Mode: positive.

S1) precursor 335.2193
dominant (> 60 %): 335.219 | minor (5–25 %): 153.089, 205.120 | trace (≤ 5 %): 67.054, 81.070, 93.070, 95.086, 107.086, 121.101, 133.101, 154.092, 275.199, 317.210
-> Assigned ions: 205.120 C11H18NaO2+, 153.089 C7H14NaO2+, 95.086 C7H11+, 81.070 C6H9+. Likely formula C18H32O4 ([M+Na]+, ion C18H32NaO4+). tR 6.1 min.
Ranked candidates for C18H32O4 [M+Na]+: 11-heptanoyloxyundec-9-enoic acid, CCCCCCC(=O)OCC=CCCCCCCCC(=O)O: 13%; CCCCCCC(=O)OOC(=O)C1CC(C)CCC1C(C)C: 4%; Peniciginseng B, CCCCCC(O)C1CC=CC(CCCCCCC(=O)O)O1: 3%; none of these: 80%

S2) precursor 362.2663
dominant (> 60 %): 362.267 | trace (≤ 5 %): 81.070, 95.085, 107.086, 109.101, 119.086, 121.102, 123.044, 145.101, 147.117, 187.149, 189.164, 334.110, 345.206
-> The ion is C20H37NNaO3+. Another ion of the same compound would help confirm this. tR 6.1 min.

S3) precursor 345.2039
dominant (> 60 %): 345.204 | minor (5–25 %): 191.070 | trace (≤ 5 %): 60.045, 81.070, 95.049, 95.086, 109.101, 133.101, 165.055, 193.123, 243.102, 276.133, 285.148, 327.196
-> The ion is C19H30NaO4+. Another ion of the same compound would help confirm this. tR 6.1 min.

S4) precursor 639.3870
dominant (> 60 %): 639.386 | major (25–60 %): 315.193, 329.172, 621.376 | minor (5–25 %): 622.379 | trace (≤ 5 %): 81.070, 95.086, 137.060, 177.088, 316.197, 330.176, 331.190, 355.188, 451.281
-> Likely formula C36H56O8 ([M+Na]+, ion C36H56NaO8+). tR 6.3 min.

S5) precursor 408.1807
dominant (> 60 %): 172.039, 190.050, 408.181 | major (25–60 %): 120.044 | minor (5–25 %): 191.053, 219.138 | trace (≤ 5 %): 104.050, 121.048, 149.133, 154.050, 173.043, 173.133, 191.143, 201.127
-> Peaks explained: 190.050 C10H8NO3+, 172.039 C10H6NO2+. Ion formula probably C24H26NO5+. tR 6.3 min.

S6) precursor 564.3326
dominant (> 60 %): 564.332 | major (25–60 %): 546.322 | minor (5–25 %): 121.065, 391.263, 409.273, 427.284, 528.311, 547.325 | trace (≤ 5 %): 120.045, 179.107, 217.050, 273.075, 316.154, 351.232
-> Fragments: 546.322 C34H44NO5+, 528.311 C34H42NO4+, 427.284 C27H39O4+. Ion formula probably C34H46NO6+. tR 6.3 min.

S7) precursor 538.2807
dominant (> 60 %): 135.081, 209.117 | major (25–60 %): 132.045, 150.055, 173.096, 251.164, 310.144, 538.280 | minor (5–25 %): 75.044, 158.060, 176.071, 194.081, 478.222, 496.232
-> Best formula C31H39NO7 as [M+H]+; not identified further. tR 6.4 min.

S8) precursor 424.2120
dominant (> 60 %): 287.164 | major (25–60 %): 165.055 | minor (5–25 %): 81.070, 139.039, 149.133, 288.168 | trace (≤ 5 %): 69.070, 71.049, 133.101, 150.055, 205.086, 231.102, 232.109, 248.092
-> Ion formula probably C25H30NO5+. tR 6.6 min.

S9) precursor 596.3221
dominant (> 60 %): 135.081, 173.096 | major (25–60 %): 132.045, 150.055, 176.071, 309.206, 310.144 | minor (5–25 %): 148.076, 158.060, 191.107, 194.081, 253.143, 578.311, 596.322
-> The ion is C34H46NO8+. Class: Benzene and substituted derivatives. tR 6.7 min.

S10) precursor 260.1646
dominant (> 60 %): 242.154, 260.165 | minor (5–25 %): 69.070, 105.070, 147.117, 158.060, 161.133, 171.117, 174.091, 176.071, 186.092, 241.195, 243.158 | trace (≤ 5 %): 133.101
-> Peaks explained: 242.154 C16H20NO+, 186.092 C12H12NO+, 161.133 C12H17+. The ion is C16H22NO2+. tR 6.8 min.

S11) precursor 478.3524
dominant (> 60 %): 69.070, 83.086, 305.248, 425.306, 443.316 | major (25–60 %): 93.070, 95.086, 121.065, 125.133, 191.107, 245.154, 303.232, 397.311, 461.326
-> Fragment formulas: 305.248 C20H33O2+, 69.070 C5H9+. The ion is C28H48NO5+. tR 7.1 min.

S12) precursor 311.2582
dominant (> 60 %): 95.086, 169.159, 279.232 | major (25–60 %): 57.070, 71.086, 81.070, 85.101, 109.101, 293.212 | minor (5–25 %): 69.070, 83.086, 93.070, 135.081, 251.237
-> Peaks explained: 279.232 C18H31O2+, 169.159 C11H21O+, 95.086 C7H11+, 57.070 C4H9+. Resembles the [M+H-H2O]+ spectrum of 8-hydroxy-8-(3-octyloxiran-2-yl)octanoic acid (CCCCCCCCC1OC1C(O)CCCCCCC(=O)O, m/z 297.2424); the precursor differs by +CH2. Ion formula C19H35O3+. The formula is firmer than the structure. tR 7.2 min.

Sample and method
Organism or sample type: Alternaria
Acquired on: Q Exactive
Extract: ethyl acetate
Time: 3 weeks
Material: fungal culture extract
Method: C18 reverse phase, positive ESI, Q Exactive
Study: Chemical and Genetic Fungal Diversity
